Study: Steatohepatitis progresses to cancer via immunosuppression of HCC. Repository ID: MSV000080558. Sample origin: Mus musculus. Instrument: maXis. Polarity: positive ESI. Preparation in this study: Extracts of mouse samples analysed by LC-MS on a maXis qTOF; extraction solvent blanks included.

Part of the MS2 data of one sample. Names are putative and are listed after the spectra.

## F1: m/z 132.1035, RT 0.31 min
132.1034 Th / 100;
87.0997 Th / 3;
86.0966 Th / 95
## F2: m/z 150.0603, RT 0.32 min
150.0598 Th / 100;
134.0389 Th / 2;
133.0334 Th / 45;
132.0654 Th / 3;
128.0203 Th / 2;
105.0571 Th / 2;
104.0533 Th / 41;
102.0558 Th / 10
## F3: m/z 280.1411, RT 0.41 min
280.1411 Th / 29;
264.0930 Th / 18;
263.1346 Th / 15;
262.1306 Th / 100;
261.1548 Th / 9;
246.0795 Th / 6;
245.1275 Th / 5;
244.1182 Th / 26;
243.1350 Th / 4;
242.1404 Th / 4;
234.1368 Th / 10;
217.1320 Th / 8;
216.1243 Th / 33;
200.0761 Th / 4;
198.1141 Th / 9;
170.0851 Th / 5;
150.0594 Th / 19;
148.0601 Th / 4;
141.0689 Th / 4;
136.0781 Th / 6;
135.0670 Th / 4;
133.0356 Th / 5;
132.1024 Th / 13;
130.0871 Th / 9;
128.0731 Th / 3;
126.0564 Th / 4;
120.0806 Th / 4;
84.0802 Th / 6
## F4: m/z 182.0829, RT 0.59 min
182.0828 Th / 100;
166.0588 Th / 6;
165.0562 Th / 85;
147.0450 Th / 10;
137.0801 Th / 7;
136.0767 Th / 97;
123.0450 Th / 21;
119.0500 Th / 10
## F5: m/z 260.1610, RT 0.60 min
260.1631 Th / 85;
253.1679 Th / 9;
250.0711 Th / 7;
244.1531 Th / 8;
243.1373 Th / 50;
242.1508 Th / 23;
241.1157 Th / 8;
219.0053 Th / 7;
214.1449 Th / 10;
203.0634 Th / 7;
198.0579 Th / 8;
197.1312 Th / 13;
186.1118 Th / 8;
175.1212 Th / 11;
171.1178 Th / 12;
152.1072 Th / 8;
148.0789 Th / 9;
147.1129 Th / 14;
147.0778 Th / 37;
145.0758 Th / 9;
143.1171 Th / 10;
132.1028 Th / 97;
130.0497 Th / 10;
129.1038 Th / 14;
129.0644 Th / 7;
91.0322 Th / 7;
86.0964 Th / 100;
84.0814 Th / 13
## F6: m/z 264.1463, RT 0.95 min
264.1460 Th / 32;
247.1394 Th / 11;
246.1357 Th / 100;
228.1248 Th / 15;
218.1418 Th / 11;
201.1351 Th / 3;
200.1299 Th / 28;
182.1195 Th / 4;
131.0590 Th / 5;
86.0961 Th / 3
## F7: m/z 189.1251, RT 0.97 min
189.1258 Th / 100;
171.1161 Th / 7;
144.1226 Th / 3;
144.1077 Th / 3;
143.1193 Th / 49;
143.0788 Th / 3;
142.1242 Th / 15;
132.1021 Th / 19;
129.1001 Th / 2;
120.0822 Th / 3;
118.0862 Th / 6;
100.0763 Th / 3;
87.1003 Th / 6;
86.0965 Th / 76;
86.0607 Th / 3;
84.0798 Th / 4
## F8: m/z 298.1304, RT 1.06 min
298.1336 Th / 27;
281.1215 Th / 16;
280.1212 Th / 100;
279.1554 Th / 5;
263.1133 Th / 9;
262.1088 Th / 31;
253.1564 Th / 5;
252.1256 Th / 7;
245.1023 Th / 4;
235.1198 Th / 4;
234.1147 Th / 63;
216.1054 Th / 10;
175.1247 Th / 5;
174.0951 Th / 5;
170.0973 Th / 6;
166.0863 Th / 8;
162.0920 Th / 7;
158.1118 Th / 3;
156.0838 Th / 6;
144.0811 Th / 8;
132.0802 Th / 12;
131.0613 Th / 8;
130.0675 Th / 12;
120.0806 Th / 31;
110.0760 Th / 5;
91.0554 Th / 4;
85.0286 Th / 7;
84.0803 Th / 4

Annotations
F1 (132.1035): Ion C6H14NO2+, likely [M+H]+ of C6H13NO2; structure open.
Fragment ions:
86.0966: C5H12N+ (CH2O2 lost)
132.1034: C6H14NO2+ (precursor)
F2 (150.0603): Methionine, CSCCC(N)C(=O)O; C5H11NO2S, [M+H]+. No standard was run.
Candidates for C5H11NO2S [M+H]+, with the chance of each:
Methionine, CSCCC(N)C(=O)O, p=91%
none of these, p=9%
Fragment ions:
102.0558: C4H8NO2+ (CH4S lost)
104.0533: C4H10NS+ (CH2O2 lost)
133.0334: C5H9O2S+ (NH3 lost)
150.0598: C5H12NO2S+ (precursor)
F3 (280.1411): Ion C11H22NO7+, likely [M+H]+ of C11H21NO7; structure open. (p = 0.96).
Candidates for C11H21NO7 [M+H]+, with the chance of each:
N-(1-Deoxy-1-fructosyl)valine, CC(C)C(NCC1(O)OC(CO)C(O)C1O)C(=O)O, p=23%
CC(C)C(NCC(=O)C(O)C(O)C(O)CO)C(=O)O, p=12%
N-(1-deoxy-fructopyranos-1-yl)-valine betaine, CC(C)C(NCC1(O)OCC(O)C(O)C1O)C(=O)O, p=9%
CC(C)C(NC(C=O)C(O)C(O)C(O)CO)C(=O)O, p=7%
none of these, p=49%
Fragment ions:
84.0802: C5H10N+
130.0871: C6H12NO2+
132.1024: C6H14NO2+
148.0601: C5H10NO4+
198.1141: C10H16NO3+ (CH6O4 lost)
216.1243: C10H18NO4+ (CH2O2 + H2O lost)
234.1368: C10H20NO5+ (CH2O2 lost)
244.1182: C11H18NO5+ (2 H2O lost)
262.1306: C11H20NO6+ (H2O lost)
280.1411: C11H22NO7+ (precursor)
F4 (182.0829): [M+H]+ of Tyrosine (C9H11NO3); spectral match. NC(Cc1ccc(O)cc1)C(=O)O.
Fragment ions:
119.0500: C8H7O+ (CH5NO2 lost)
123.0450: C7H7O2+ (C2H5NO lost)
136.0767: C8H10NO+ (CH2O2 lost)
147.0450: C9H7O2+ (H2O + NH3 lost)
165.0562: C9H9O3+ (NH3 lost)
182.0828: C9H12NO3+ (precursor)
F5 (260.1610): Ion C11H22N3O4+, likely [M+H]+ of C11H21N3O4; structure open.
Fragment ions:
84.0814: C5H10N+
86.0964: C5H12N+
129.1038: C6H13N2O+
130.0497: C5H8NO3+
132.1028: C6H14NO2+
143.1171: C7H15N2O+
145.0758: C9H9N2+
147.0778: C5H11N2O3+
147.1129: C6H15N2O2+
152.1072: C9H14NO+
186.1118: C9H16NO3+ (C2H6N2O lost)
197.1312: C10H17N2O2+ (CH5NO2 lost)
242.1508: C11H20N3O3+ (H2O lost)
243.1373: C11H19N2O4+ (NH3 lost)
260.1631: C11H22N3O4+ (precursor)
F6 (264.1463): Ion C11H22NO6+, likely [M+H]+ of C11H21NO6; structure open. Likely class: Carboxylic acids and derivatives.
Candidates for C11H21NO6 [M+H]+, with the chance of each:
CC(C)CC(NCC(=O)C(O)C(O)CO)C(=O)O, p=19%
CC(C)CC(NCC1(O)OCC(O)C1O)C(=O)O (in silico), p=11%
CCC(C)C(NCC(=O)C(O)C(O)CO)C(=O)O, p=4%
none of these, p=66%
Fragment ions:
200.1299: C10H18NO3+ (CH2O2 + H2O lost)
218.1418: C10H20NO4+ (CH2O2 lost)
228.1248: C11H18NO4+ (2 H2O lost)
246.1357: C11H20NO5+ (H2O lost)
264.1460: C11H22NO6+ (precursor)
F7 (189.1251): Tentative: Gly-Leu (C8H16N2O3, [M+H]+), CC(C)CC(NC(=O)CN)C(=O)O, or a close isomer. The isomer Gly-Ile (CCC(C)C(N=C(O)CN)C(=O)O) fits about as well.
Fragment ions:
86.0965: C5H12N+
132.1021: C6H14NO2+ (C2H3NO lost)
143.1193: C7H15N2O+ (CH2O2 lost)
189.1258: C8H17N2O3+ (precursor)
F8 (298.1304): Ion C14H20NO6+, likely [M+H]+ of C14H19NO6; structure open. Likely class: Carboxylic acids and derivatives.
Candidates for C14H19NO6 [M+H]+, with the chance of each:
O=C(O)C(Cc1ccccc1)NCC1(O)OCC(O)C1O, p=24%
O=C(O)C(Cc1ccccc1)NCC(=O)C(O)C(O)CO, p=19%
none of these, p=57%
Fragment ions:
84.0803: C5H10N+
85.0286: C4H5O2+
91.0554: C7H7+
120.0806: C8H10N+
132.0802: C9H10N+
144.0811: C10H10N+
162.0920: C10H12NO+
166.0863: C9H12NO2+
170.0973: C12H12N+
234.1147: C13H16NO3+ (CH2O2 + H2O lost)
252.1256: C13H18NO4+ (CH2O2 lost)
262.1088: C14H16NO4+ (2 H2O lost)
280.1212: C14H18NO5+ (H2O lost)
